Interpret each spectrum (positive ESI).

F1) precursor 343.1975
84.0449 18 C4H6NO+
84.0814 46 C5H10N+
86.0970 34 C5H12N+
116.0709 37 C5H10NO2+
117.1026 56 C5H13N2O+
118.0865 30 C5H12NO2+
129.1024 100 C6H13N2O+
141.1023 16 C7H13N2O+
169.0972 16 C8H13N2O2+
173.0922 68 C7H13N2O3+
180.1132 18 C9H14N3O+
181.0972 33 C9H13N2O2+
183.1492 21 C10H19N2O+
194.0813 17 C10H12NO3+
208.1081 24 C10H14N3O2+
209.0921 29 C10H13N2O3+
211.1079 38 C10H15N2O3+
228.1344 86 C10H18N3O3+
228.1689 17
230.1135 100 C9H16N3O4+
325.1869 37 C15H25N4O4+ (H2O lost)
343.1972 21 precursor
What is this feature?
Likely formula C15H26N4O5 ([M+H]+, ion C15H27N4O5+). tR 73 s.

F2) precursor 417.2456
84.0450 5 C4H6NO+
84.0814 7 C5H10N+
86.0970 12 C5H12N+
112.0872 12 C5H10N3+
129.1025 7 C6H13N2O+
140.0817 6 C6H10N3O+
148.0605 9 C5H10NO4+
157.1086 8 C6H13N4O+
171.1492 14 C9H19N2O+
175.1191 6 C6H15N4O2+
197.1284 4 C10H17N2O2+
199.1078 7 C9H15N2O3+
199.1441 8 C10H19N2O2+
203.1026 10 C8H15N2O4+
219.0976 12 C8H15N2O5+
227.1028 4 C10H15N2O4+
241.1294 20 C10H17N4O3+
286.1508 6 C11H20N5O4+
287.1348 17 C11H19N4O5+
304.1614 37 C11H22N5O5+
400.2192 10 C17H30N5O6+ (NH3 lost)
417.2451 100 precursor
What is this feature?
Likely formula C17H32N6O6 ([M+H]+, ion C17H33N6O6+). tR 75 s.

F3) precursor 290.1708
75.0560 13 C2H7N2O+
86.0970 57 C5H12N+
87.0558 6 C3H7N2O+
101.0714 4 C4H9N2O+
102.0554 3
120.0658 14 C4H10NO3+
128.1072 6 C7H14NO+
143.1180 100 C7H15N2O+
145.0972 2
159.0764 2
171.1129 13 C8H15N2O2+
173.1285 68 C8H17N2O2+
187.1441 26 C9H19N2O2+
201.1234 9 C9H17N2O3+ (C3H7NO2 lost)
215.1391 6 C10H19N2O3+ (C2H5NO2 lost)
272.1606 6 C12H22N3O4+ (H2O lost)
Identity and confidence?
Likely formula C12H23N3O5 ([M+H]+, ion C12H24N3O5+). Class: Carboxylic acids and derivatives. tR 78 s.
Ranked candidates for C12H23N3O5 [M+H]+: Leu-Ser-Ala, CC(C)CC(N)C(=O)NC(CO)C(=O)NC(C)C(=O)O: 8% | Ser-Leu-Ala, CC(C)CC(NC(=O)C(N)CO)C(=O)NC(C)C(=O)O: 7% | Gly-Leu-Thr, CC(C)CC(NC(=O)CN)C(=O)NC(C(=O)O)C(C)O: 6% | something else: 79%

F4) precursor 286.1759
84.0814 3
86.0970 10 C5H12N+
116.0709 59 C5H10NO2+
118.0866 3
129.1027 2
141.1023 46 C7H13N2O+
143.1180 12 C7H15N2O+
169.0972 31 C8H13N2O2+
169.1334 3
171.1127 7 C8H15N2O2+
173.0922 7 C7H13N2O3+
183.1493 18 C10H19N2O+
187.1078 11 C8H15N2O3+ (C5H9NO lost)
197.0921 6 C9H13N2O3+ (C4H11NO lost)
198.0956 13
211.1443 6 C11H19N2O2+ (C2H5NO2 lost)
215.1391 100 C10H19N2O3+ (C3H5NO lost)
227.1346 7
241.0820 3
242.0850 9
271.1243 8
286.1763 17 precursor
What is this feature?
Likely formula C13H23N3O4 ([M+H]+, ion C13H24N3O4+). tR 78 s.

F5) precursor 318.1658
75.0560 8 C2H7N2O+
84.0450 9 C4H6NO+
86.0970 100 C5H12N+
102.0554 7 C4H8NO2+
129.0659 2
130.0500 9 C5H8NO3+
143.1179 64 C7H15N2O+
148.0604 27 C5H10NO4+
157.1336 25 C8H17N2O+
171.1128 9 C8H15N2O2+
171.1492 4 C9H19N2O+
173.0920 3
183.1128 2
185.1290 6 C9H17N2O2+
185.1648 32 C10H21N2O+
197.1288 10 C10H17N2O2+
201.1233 3
205.0819 3
213.1597 10 C11H21N2O2+
215.1392 3
225.1236 3
229.1181 3
What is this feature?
Likely formula C13H23N3O6 ([M+H]+, ion C13H24N3O6+). Class: Polypeptides. tR 79 s.

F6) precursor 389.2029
83.0610 17 C4H7N2+
84.0450 35 C4H6NO+
84.0814 10 C5H10N+
86.0970 100 C5H12N+
102.0554 23 C4H8NO2+
129.0660 12 C5H9N2O2+
129.1024 12 C6H13N2O+
130.0500 23 C5H8NO3+
148.0605 57 C5H10NO4+
157.1337 38 C8H17N2O+
185.1286 15 C9H17N2O2+
185.1648 18 C10H21N2O+
187.0716 8 C7H11N2O4+
196.1445 55 C10H18N3O+
197.1285 48 C10H17N2O2+
205.0820 15 C7H13N2O5+
214.1550 17 C10H20N3O2+
215.1391 9 C10H19N2O3+
224.1394 20 C11H18N3O2+
225.1234 9 C11H17N2O3+
242.1498 10 C11H20N3O3+
371.1921 27 C16H27N4O6+ (H2O lost)
Identity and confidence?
Likely formula C16H28N4O7 ([M+H]+, ion C16H29N4O7+). Class: Polypeptides. tR 80 s.

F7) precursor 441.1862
84.0450 2
84.0814 3
96.0449 3
98.0605 4 C5H8NO+
120.0810 36 C8H10N+
126.0552 14 C6H8NO2+
136.0758 2
138.0550 100 C7H8NO2+
144.0655 18 C6H10NO3+
166.0863 24 C9H12NO2+
168.0655 29 C8H10NO3+
186.0761 33 C8H12NO4+
276.1078 37 C11H18NO7+
Annotation?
Likely formula C20H28N2O9 ([M+H]+, ion C20H29N2O9+). tR 81 s.

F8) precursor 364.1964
86.0970 6
104.1074 100
120.0811 14
132.1021 23
166.0863 12 C9H12NO2+
178.1073 4
364.1970 75 precursor
What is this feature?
Formula only (level 4): ion C16H30NO8+; adduct uncertain. tR 81 s.

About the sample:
Source given for the study: environmental samples
Instrument: Q Exactive
Sample metadata: material: seawater dissolved organic matter; method: positive mode; extract: PPL solid-phase extraction; setting: sea foam
Project: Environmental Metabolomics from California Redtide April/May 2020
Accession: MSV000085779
